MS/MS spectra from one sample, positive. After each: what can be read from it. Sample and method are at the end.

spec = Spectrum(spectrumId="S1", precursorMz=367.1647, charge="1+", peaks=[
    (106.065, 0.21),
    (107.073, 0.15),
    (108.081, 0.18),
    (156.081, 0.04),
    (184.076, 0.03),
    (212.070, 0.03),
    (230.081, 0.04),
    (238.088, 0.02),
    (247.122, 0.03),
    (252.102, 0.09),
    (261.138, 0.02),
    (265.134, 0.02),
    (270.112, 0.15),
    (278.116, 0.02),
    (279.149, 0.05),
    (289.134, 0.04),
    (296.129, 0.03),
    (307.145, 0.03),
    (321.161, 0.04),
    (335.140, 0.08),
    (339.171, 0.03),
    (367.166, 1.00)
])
Ion formula C21H23N2O4+; adduct and structure open. Class: Corynanthean-type alkaloids. Elutes at 116 s.
Annotated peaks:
- 106.065 C7H8N+
- 108.081 C7H10N+
- 156.081 C11H10N+
- 184.076 C12H10NO+ (loss of C9H13NO3)
- 212.070 C13H10NO2+ (loss of C8H13NO2)
- 230.081 C13H12NO3+ (loss of C8H11NO)
- 247.122 C17H15N2+ (loss of C4H8O4)
- 252.102 C16H14NO2+ (loss of C5H9NO2)
- 261.138 C18H17N2+ (loss of C3H6O4)
- 265.134 C17H17N2O+ (loss of C4H6O3)
- 270.112 C16H16NO3+ (loss of C5H7NO)
- 278.116 C18H16NO2+ (loss of C3H7NO2)
- 279.149 C18H19N2O+ (loss of C3H4O3)
- 289.134 C19H17N2O+ (loss of C2H6O3)
- 296.129 C18H18NO3+ (loss of C3H5NO)
- 307.145 C19H19N2O2+ (loss of C2H4O2)
- 321.161 C20H21N2O2+ (loss of CH2O2)
- 335.140 C20H19N2O3+ (loss of CH4O)
- 339.171 C20H23N2O3+ (loss of CO)
- 367.166 C21H23N2O4+ (precursor)

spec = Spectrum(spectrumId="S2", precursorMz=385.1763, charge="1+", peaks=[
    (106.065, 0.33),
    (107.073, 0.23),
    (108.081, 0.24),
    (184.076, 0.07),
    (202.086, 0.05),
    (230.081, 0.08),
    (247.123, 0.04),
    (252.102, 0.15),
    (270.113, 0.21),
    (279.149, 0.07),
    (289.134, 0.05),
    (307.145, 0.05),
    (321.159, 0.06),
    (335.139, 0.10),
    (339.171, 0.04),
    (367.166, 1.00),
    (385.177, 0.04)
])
Likely formula C21H24N2O5 ([M+H]+, ion C21H25N2O5+). Elutes at 116 s.
Annotated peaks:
- 106.065 C7H8N+
- 108.081 C7H10N+
- 184.076 C12H10NO+
- 202.086 C12H12NO2+ (loss of C9H13NO3)
- 230.081 C13H12NO3+ (loss of C8H13NO2)
- 247.123 C17H15N2+ (loss of C4H10O5)
- 252.102 C16H14NO2+ (loss of C5H11NO3)
- 270.113 C16H16NO3+ (loss of C5H9NO2)
- 279.149 C18H19N2O+ (loss of C3H6O4)
- 289.134 C19H17N2O+ (loss of C2H8O4)
- 307.145 C19H19N2O2+ (loss of C2H6O3)
- 321.159 C20H21N2O2+ (loss of CH2O2 + H2O)
- 335.139 C20H19N2O3+ (loss of CH6O2)
- 339.171 C20H23N2O3+ (loss of CH2O2)
- 367.166 C21H23N2O4+ (loss of H2O)
- 385.177 C21H25N2O5+ (precursor)

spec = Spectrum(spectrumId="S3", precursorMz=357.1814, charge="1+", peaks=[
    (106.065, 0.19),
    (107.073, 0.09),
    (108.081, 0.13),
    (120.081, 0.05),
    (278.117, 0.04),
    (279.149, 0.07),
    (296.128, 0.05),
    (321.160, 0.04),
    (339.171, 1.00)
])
Likely formula C20H24N2O4 ([M+H]+, ion C20H25N2O4+). Elutes at 117 s.
Annotated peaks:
- 106.065 C7H8N+
- 108.081 C7H10N+
- 120.081 C8H10N+
- 278.117 C18H16NO2+ (loss of C2H9NO2)
- 279.149 C18H19N2O+ (loss of C2H6O3)
- 296.128 C18H18NO3+ (loss of C2H7NO)
- 321.160 C20H21N2O2+ (loss of 2 H2O)
- 339.171 C20H23N2O3+ (loss of H2O)

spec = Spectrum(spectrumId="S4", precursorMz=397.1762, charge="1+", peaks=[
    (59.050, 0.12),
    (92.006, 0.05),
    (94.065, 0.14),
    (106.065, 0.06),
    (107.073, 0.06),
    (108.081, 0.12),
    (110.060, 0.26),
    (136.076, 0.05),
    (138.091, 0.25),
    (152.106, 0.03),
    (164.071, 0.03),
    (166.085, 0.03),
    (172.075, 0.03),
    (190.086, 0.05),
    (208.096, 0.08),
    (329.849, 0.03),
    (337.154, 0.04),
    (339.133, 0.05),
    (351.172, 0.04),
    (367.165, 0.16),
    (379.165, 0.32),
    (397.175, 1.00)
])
Likely formula C22H24N2O5 ([M+H]+, ion C22H25N2O5+). Elutes at 118 s.
Annotated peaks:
- 59.050 C3H7O+
- 94.065 C6H8N+
- 106.065 C7H8N+
- 108.081 C7H10N+
- 110.060 C6H8NO+
- 136.076 C8H10NO+
- 138.091 C8H12NO+
- 152.106 C9H14NO+
- 164.071 C9H10NO2+
- 166.085 C9H12NO2+
- 172.075 C11H10NO+
- 190.086 C11H12NO2+
- 208.096 C11H14NO3+ (loss of C11H11NO2)
- 337.154 C20H21N2O3+ (loss of C2H4O2)
- 339.133 C19H19N2O4+ (loss of C3H6O)
- 351.172 C21H23N2O3+ (loss of CH2O2)
- 367.165 C21H23N2O4+ (loss of CH2O)
- 379.165 C22H23N2O4+ (loss of H2O)
- 397.175 C22H25N2O5+ (precursor)

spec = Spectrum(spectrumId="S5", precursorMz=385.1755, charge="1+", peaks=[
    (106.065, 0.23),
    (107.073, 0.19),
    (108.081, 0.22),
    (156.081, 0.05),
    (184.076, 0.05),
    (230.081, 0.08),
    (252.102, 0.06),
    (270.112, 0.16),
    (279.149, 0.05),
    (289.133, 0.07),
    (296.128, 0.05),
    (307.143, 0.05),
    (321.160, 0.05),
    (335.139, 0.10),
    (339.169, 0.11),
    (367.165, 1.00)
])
Likely formula C21H24N2O5 ([M+H]+, ion C21H25N2O5+). Elutes at 119 s.
Annotated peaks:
- 106.065 C7H8N+
- 108.081 C7H10N+
- 156.081 C11H10N+
- 184.076 C12H10NO+
- 230.081 C13H12NO3+ (loss of C8H13NO2)
- 252.102 C16H14NO2+ (loss of C5H11NO3)
- 270.112 C16H16NO3+ (loss of C5H9NO2)
- 279.149 C18H19N2O+ (loss of C3H6O4)
- 289.133 C19H17N2O+ (loss of C2H8O4)
- 296.128 C18H18NO3+ (loss of C3H7NO2)
- 307.143 C19H19N2O2+ (loss of C2H6O3)
- 321.160 C20H21N2O2+ (loss of CH2O2 + H2O)
- 335.139 C20H19N2O3+ (loss of CH6O2)
- 339.169 C20H23N2O3+ (loss of CH2O2)
- 367.165 C21H23N2O4+ (loss of H2O)

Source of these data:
Acquired on: LTQ Orbitrap
Preparation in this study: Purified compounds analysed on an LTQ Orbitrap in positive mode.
Run details: method: LTQ Orbitrap, positive mode; run type: standard; material: purified plant natural compounds
Project: MSMS-Chooser-[PF077-STDS-01]
Keywords: Natural Products, Plant isolated compounds
